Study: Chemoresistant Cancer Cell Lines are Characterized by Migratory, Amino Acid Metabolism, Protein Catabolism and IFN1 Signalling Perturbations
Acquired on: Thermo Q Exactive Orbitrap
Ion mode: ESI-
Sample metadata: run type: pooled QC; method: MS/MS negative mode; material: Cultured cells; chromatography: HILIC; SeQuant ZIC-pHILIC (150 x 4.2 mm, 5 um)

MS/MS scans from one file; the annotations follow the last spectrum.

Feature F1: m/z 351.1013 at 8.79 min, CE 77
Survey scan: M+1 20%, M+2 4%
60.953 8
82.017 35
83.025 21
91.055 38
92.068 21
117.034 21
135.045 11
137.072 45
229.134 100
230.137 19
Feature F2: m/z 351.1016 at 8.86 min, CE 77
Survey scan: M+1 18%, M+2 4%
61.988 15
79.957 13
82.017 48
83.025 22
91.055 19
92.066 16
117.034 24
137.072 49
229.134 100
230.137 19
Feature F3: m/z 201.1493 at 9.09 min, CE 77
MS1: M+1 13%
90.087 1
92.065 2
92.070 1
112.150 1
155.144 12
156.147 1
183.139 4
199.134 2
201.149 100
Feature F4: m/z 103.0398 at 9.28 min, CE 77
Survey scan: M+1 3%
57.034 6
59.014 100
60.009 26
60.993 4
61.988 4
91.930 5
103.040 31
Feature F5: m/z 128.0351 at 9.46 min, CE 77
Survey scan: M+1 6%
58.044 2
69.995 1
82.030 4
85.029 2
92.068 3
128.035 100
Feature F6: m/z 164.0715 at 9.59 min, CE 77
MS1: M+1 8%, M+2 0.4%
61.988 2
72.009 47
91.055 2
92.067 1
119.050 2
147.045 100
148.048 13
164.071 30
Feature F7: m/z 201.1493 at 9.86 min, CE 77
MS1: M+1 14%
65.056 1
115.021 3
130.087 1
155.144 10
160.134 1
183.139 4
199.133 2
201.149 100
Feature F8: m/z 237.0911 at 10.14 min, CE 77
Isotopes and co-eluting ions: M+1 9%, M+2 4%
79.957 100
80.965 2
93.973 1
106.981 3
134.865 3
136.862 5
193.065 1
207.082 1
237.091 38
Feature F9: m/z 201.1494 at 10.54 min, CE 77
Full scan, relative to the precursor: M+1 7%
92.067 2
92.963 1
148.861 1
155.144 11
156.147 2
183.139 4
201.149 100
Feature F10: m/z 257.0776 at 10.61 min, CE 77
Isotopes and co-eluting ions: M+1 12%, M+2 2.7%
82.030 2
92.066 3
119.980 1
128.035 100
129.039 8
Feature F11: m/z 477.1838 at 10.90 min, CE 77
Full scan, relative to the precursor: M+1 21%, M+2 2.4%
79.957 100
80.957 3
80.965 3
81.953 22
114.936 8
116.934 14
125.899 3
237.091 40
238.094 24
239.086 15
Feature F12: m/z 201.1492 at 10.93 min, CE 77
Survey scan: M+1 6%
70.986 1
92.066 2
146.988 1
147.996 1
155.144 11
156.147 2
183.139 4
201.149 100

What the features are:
F1 (351.1013): Ion C16H19N2O5S-, likely [M-H]- of C16H20N2O5S; structure open.
Chance of each structure for C16H20N2O5S [M-H]-: Benzylpenicilloic acid, CC1(C)SC(C(NC(=O)Cc2ccccc2)C(=O)O)NC1C(=O)O, p=0.43 | CC1(C)C(C(=O)O)N2C(=O)C(NC(=O)Cc3ccccc3)C2[SH]1O, p=0.08 | CC(C)(S)C(NC=C(NC(=O)Cc1ccccc1)C(=O)O)C(=O)O, p=0.05 | none of these, p=0.44
Peak formulas, by exact mass: 82.017 = C3H2N2O-• | 83.025 = C3H3N2O- | 91.055 = C7H7- | 117.034 = C8H5O- | 135.045 = C8H7O2- | 137.072 = C7H9N2O- | 229.134 = C14H17N2O-
F2 (351.1016): Best ion formula, uncertain: C16H19N2O5S-.
Peak formulas, by exact mass: 82.017 = C3H2N2O-• | 83.025 = C3H3N2O- | 91.055 = C7H7- | 117.034 = C8H5O- | 137.072 = C7H9N2O- | 229.134 = C14H17N2O-
F3 (201.1493): Composition C11H21O3-; not identified further.
Peak formulas, by exact mass: 155.144 = C10H19O- (loss of CH2O2) | 183.139 = C11H19O2- (loss of H2O) | 201.149 = precursor
F4 (103.0398): Composition C4H7O3-; not identified further.
Peak formulas, by exact mass: 57.034 = C3H5O- (loss of CH2O2) | 59.014 = C2H3O2- (loss of C2H4O) | 103.040 = precursor
F5 (128.0351): Composition C5H6NO3-; not identified further.
Peak formulas, by exact mass: 82.030 = C4H4NO- (loss of CH2O2) | 85.029 = C4H5O2- (loss of HNCO) | 128.035 = precursor
F6 (164.0715): Composition C9H10NO2-; not identified further. Likely class: Carboxylic acids and derivatives.
Peak formulas, by exact mass: 72.009 = C2H2NO2- (loss of C7H8) | 147.045 = C9H7O2- (loss of NH3) | 164.071 = precursor
F7 (201.1493): Composition C11H21O3-; not identified further.
Peak formulas, by exact mass: 155.144 = C10H19O- (loss of CH2O2) | 183.139 = C11H19O2- (loss of H2O) | 201.149 = precursor
F8 (237.0911): C8H18N2O4S, seen as [M-H]-. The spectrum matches 4-(2-Hydroxyethyl)-1-piperazineethanesulfonic acid, O=S(=O)(O)CCN1CCN(CCO)CC1 (MSI level 2).
Peak formulas, by exact mass: 80.965 = HO3S- | 106.981 = C2H3O3S- | 193.065 = C6H13N2O3S- (loss of C2H4O) | 237.091 = precursor
F9 (201.1494): Composition C11H21O3-; not identified further.
Peak formulas, by exact mass: 155.144 = C10H19O- (loss of CH2O2) | 183.139 = C11H19O2- (loss of H2O) | 201.149 = precursor
F10 (257.0776): Composition C10H13N2O6-; not identified further. Likely class: Carboxylic acids and derivatives.
Peak formulas, by exact mass: 128.035 = C5H6NO3-
F11 (477.1838): No confident match or formula.
F12 (201.1492): Composition C11H21O3-; not identified further.
Peak formulas, by exact mass: 155.144 = C10H19O- (loss of CH2O2) | 183.139 = C11H19O2- (loss of H2O) | 201.149 = precursor
